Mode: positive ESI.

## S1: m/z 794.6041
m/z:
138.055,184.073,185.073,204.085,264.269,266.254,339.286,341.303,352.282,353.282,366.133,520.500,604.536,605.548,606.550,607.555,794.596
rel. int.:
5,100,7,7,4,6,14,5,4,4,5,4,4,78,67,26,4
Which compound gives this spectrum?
[M+H]+ of PC O-38:5, C46H84NO7P (rule-based lipid annotation). Only the total of carbons and double bonds is known. Eluted at 485 s.
Peaks: 794.596: C46H85NO7P+ precursor; 605.548: C39H73O4+; 352.282: C21H38NO3+; 341.303: C21H41O3+; 339.286: C21H39O3+; 138.055: C7H8NO2+

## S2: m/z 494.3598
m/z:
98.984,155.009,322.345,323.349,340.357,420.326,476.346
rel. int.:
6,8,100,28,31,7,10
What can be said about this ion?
[M+H]+ of C25H52NO6P. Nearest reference: LPE O-20:1; the fit is partial. The chain is known only by its carbons and double bonds. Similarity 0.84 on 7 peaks. Eluted at 496 s.
Peaks: 476.346: C25H51NO5P+ (H2O lost); 340.357: C22H46NO+; 322.345: C22H44N+; 155.009: C3H8O5P+

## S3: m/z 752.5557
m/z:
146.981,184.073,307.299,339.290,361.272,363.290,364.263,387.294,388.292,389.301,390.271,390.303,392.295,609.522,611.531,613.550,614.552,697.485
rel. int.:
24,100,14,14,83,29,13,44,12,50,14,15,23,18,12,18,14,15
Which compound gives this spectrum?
Ion formula C43H79NO7P+; adduct and structure open. Class: Glycerophospholipids. (p = 0.93). Eluted at 499 s.
Peaks: 613.550: C41H73O3+; 392.295: C27H38NO+; 389.301: C25H41O3+; 364.263: C25H34NO+; 361.272: C23H37O3+; 339.290: C24H37N+•; 307.299: C21H39O+

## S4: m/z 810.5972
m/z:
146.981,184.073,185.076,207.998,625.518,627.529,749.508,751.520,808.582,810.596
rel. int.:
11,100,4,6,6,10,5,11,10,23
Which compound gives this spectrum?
Ion formula C44H86NNaO8P+; adduct and structure open. Class: Glycerophospholipids. (p = 0.95). Eluted at 505 s.
Peaks: 810.596: C44H86NNaO8P+ precursor; 751.520: C41H77NaO8P+ (C3H9N lost); 207.998: C3H8NNaO6P+; 146.981: C2H5NaO4P+

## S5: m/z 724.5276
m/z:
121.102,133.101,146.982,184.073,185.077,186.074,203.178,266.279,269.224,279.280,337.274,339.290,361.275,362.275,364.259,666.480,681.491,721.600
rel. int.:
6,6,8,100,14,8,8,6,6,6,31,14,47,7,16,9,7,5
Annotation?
Ion formula C41H75NO7P+; adduct and structure open. (p = 0.99). Eluted at 506 s.
Peaks: 666.480: C38H69NO6P+ (C3H6O lost); 364.259: C18H39NO4P+; 339.290: C24H37N+•; 337.274: C21H37O3+; 269.224: C20H29+; 203.178: C15H23+; 133.101: C10H13+

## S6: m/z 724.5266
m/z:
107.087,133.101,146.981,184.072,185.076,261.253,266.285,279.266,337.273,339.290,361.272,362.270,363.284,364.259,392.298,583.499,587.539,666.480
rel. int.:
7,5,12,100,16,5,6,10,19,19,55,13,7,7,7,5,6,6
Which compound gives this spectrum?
Ion formula C41H75NO7P+; adduct and structure open. (p = 0.94). Eluted at 507 s.
Peaks: 666.480: C38H69NO6P+ (C3H6O lost); 587.539: C39H71O3+; 364.259: C18H39NO4P+; 361.272: C23H37O3+; 339.290: C21H39O3+; 337.273: C21H37O3+; 279.266: C19H35O+; 266.285: C18H36N+; 133.101: C10H13+

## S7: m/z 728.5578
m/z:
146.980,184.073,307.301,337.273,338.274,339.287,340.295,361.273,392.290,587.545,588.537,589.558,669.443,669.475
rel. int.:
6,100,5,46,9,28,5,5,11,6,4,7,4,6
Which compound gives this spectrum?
Ion formula C41H79NO7P+; adduct and structure open. (p = 1.00). Eluted at 511 s.
Peaks: 392.290: C20H43NO4P+; 361.273: C23H37O3+; 339.287: C21H39O3+; 337.273: C21H37O3+

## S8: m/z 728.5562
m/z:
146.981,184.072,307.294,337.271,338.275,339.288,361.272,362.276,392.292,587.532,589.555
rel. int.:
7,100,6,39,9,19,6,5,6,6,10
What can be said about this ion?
Ion formula C41H79NO7P+; adduct and structure open. (p = 0.98). Eluted at 513 s.
Peaks: 589.555: C39H73O3+; 361.272: C23H37O3+; 339.288: C21H39O3+; 337.271: C21H37O3+

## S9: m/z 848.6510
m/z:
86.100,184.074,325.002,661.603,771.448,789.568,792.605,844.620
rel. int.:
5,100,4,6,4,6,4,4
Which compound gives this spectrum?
Lipid: PC O-42:6 (C50H90NO7P, [M+H]+). Eluted at 519 s.

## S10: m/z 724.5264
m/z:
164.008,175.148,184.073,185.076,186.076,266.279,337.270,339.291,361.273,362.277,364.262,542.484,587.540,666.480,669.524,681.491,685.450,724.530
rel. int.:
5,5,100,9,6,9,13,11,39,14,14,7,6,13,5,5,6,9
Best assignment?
Ion formula C41H75NO7P+; adduct and structure open. (p = 0.99). Eluted at 536 s.
Peaks: 724.530: C41H75NO7P+ precursor; 666.480: C38H69NO6P+ (C3H6O lost); 587.540: C39H71O3+; 361.273: C23H37O3+; 339.291: C24H37N+•; 337.270: C21H37O3+; 175.148: C13H19+

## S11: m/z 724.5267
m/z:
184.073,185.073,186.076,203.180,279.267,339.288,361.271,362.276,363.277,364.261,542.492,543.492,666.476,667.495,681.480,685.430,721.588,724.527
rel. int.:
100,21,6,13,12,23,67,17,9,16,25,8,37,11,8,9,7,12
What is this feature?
Ion formula C41H75NO7P+; adduct and structure open. (p = 0.99). Eluted at 538 s.
Peaks: 724.527: C41H75NO7P+ precursor; 681.480: C39H70O7P+ (C2H5N lost); 667.495: C38H70NO6P+•; 543.492: C40H63+; 542.492: C36H64NO2+; 361.271: C23H37O3+; 339.288: C21H39O3+; 279.267: C19H35O+

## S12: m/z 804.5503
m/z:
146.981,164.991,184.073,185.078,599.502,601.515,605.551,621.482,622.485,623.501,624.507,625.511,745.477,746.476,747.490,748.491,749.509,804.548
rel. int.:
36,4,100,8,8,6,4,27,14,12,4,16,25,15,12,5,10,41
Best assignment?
Ion formula C44H80NNaO8P+; adduct and structure open. (p = 0.98). Eluted at 542 s.
Peaks: 804.548: C44H80NNaO8P+ precursor; 747.490: C41H73NaO8P+ (C3H7N lost); 745.477: C41H71NaO8P+ (C3H9N lost); 164.991: C2H7NaO5P+; 146.981: C2H5NaO4P+

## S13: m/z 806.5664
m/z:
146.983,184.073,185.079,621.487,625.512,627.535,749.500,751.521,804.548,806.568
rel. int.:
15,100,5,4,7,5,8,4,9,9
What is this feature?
Ion C46H81NO8P+, likely [M+H]+ of C46H80NO8P; structure open. (p = 0.91). Eluted at 553 s.
Peaks: 806.568: C46H81NO8P+ precursor; 751.521: C43H76O8P+ (C3H5N lost); 621.487: C41H65O4+; 146.983: C4H4O4P+

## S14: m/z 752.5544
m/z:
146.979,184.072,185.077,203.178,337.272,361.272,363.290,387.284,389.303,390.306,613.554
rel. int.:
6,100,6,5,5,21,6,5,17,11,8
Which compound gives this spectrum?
Ion formula C43H79NO7P+; adduct and structure open. Class: Glycerophospholipids. (p = 0.99). Eluted at 555 s.
Peaks: 613.554: C41H73O3+; 389.303: C25H41O3+; 361.272: C23H37O3+; 337.272: C21H37O3+; 203.178: C15H23+

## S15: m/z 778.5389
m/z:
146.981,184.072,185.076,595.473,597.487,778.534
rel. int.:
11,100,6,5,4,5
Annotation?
[M+H]+ of PC 36:6, C44H76NO8P. (p = 0.95). Eluted at 555 s.
Peaks: 778.534: C44H77NO8P+ precursor; 597.487: C39H65O4+

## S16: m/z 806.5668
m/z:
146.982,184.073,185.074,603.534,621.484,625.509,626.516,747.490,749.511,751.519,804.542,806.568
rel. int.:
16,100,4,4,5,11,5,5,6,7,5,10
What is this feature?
Ion C46H81NO8P+, likely [M+H]+ of C46H80NO8P; structure open. (p = 0.91). Eluted at 556 s.
Peaks: 806.568: C46H81NO8P+ precursor; 749.511: C43H74O8P+ (C3H7N lost); 747.490: C43H72O8P+ (C3H9N lost); 603.534: C39H71O4+

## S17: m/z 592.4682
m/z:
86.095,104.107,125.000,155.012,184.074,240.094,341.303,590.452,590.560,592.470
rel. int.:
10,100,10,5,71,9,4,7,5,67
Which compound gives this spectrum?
[M+H]+ of C32H66NO6P. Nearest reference: LPC O-24:1; the fit is partial. Double-bond position and branching are not determined. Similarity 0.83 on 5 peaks. Eluted at 569 s.
Peaks: 592.470: C32H67NO6P+ precursor; 125.000: C2H6O4P+; 104.107: C5H14NO+; 86.095: C5H12N+

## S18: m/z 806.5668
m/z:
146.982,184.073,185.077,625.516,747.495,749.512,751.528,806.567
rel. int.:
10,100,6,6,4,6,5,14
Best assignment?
Ion C46H81NO8P+, likely [M+H]+ of C46H80NO8P; structure open. (p = 0.92). Eluted at 570 s.
Peaks: 806.567: C46H81NO8P+ precursor; 747.495: C43H72O8P+ (C3H9N lost)

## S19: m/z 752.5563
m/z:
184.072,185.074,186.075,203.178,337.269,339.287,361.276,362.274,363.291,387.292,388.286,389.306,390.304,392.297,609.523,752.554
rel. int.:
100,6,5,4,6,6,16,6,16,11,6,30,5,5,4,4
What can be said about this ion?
Ion formula C43H79NO7P+; adduct and structure open. (p = 0.99). Eluted at 572 s.
Peaks: 752.554: C43H79NO7P+ precursor; 387.292: C28H37N+•; 363.291: C26H37N+•; 361.276: C26H35N+•; 339.287: C21H39O3+; 203.178: C15H23+

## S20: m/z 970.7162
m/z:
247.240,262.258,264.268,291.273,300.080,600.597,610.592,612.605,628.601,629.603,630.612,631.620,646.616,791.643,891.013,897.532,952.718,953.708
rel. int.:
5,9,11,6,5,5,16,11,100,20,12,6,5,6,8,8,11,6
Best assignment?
Ion C54H100NO13+, likely [M+H]+ of C54H99NO13; structure open. Class: Sphingolipids. (p = 0.93). Eluted at 581 s.
Peaks: 628.601: C42H78NO2+; 612.605: C42H78NO+; 610.592: C42H76NO+; 264.268: C18H34N+; 247.240: C18H31+

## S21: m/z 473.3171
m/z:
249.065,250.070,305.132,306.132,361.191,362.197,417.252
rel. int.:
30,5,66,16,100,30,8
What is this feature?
Ion C29H46O3P+, likely [M+H]+ of C29H45O3P; structure open. (p = 0.93). Eluted at 586 s.
Possible structures for C29H45O3P [M+H]+ (probability): CC(C)(C)c1ccc(OP(C)(=O)Oc2ccc(C(C)(C)C)cc2C(C)(C)C)c(C(C)(C)C)c1 0.25; bis(2,4-ditert-butylphenyl) methyl phosphite, COP(Oc1ccc(C(C)(C)C)cc1C(C)(C)C)Oc1ccc(C(C)(C)C)cc1C(C)(C)C 0.14; Cc1cc(C(C)(C)C)c(OP(O)Oc2ccc(C(C)(C)C)cc2C(C)(C)C)c(C(C)(C)C)c1 0.11; not listed 0.50
Peaks: 417.252: C25H38O3P+ (C4H8 lost); 361.191: C21H30O3P+; 249.065: C13H14O3P+

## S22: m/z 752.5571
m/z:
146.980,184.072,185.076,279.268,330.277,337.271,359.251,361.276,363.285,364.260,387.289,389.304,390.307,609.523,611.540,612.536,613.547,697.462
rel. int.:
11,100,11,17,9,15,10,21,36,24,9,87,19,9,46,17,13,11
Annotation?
Ion formula C43H79NO7P+; adduct and structure open. (p = 0.98). Eluted at 597 s.
Peaks: 611.540: C41H71O3+; 389.304: C25H41O3+; 387.289: C25H39O3+; 361.276: C26H35N+•; 337.271: C21H37O3+; 330.277: C22H36NO+; 279.268: C19H35O+

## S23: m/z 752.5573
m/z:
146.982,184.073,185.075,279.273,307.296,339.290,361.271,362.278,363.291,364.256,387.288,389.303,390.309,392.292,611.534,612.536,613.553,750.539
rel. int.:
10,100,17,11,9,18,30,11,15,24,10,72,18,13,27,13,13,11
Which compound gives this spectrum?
Ion formula C43H79NO7P+; adduct and structure open. (p = 0.98). Eluted at 598 s.
Peaks: 613.553: C41H73O3+; 611.534: C41H71O3+; 389.303: C25H41O3+; 387.288: C25H39O3+; 363.291: C26H37N+•; 362.278: C19H41NO3P+; 361.271: C23H37O3+; 339.290: C21H39O3+

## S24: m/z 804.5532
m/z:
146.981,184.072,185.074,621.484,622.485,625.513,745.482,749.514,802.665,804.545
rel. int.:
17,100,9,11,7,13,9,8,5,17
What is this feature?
[M+H]+ of PC 38:7, C46H78NO8P. (p = 0.91). Eluted at 601 s.

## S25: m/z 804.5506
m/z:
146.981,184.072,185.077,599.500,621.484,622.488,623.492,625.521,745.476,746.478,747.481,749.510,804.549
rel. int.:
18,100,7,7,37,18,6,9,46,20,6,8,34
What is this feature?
Ion formula C44H80NNaO8P+; adduct and structure open. (p = 0.98). Eluted at 611 s.
Peaks: 804.549: C44H80NNaO8P+ precursor; 745.476: C41H71NaO8P+ (C3H9N lost); 146.981: C2H5NaO4P+

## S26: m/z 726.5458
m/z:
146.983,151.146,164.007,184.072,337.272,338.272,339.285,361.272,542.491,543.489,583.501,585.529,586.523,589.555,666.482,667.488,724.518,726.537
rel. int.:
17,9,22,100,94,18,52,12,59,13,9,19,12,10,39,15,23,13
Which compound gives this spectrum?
Ion formula C41H77NO7P+; adduct and structure open. (p = 0.92). Eluted at 611 s.
Peaks: 726.537: C41H77NO7P+ precursor; 666.482: C38H69NO6P+ (C3H8O lost); 589.555: C39H73O3+; 542.491: C36H64NO2+; 361.272: C23H37O3+; 337.272: C21H37O3+; 146.983: C4H4O4P+

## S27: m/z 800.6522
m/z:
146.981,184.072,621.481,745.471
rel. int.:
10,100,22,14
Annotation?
Ion C46H91NO7P+, likely [M+H]+ of C46H90NO7P; structure open. (p = 0.95). Eluted at 614 s.
Peaks: 621.481: C34H70O7P+

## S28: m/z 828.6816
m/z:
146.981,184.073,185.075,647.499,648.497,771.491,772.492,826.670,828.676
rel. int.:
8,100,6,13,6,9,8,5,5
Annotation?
Ion C48H95NO7P+, likely [M+H]+ of C48H94NO7P; structure open. (p = 0.91). Eluted at 616 s.
Peaks: 648.497: C35H71NO7P+; 647.499: C36H72O7P+

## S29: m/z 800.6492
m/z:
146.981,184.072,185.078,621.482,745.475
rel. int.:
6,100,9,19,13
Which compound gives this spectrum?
Ion C46H91NO7P+, likely [M+H]+ of C46H90NO7P; structure open. (p = 0.94). Eluted at 618 s.
Peaks: 621.482: C34H70O7P+

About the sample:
Source: Homo sapiens
Mass spectrometer: maXis
Clinical group: cystic fibrosis
Material: sputum
Extract: ethyl acetate and methanol
Method: Bruker maXis Impact II, C18 reversed-phase LC-MS/MS
Project: Longitudinal CF Sputum Samples
Repository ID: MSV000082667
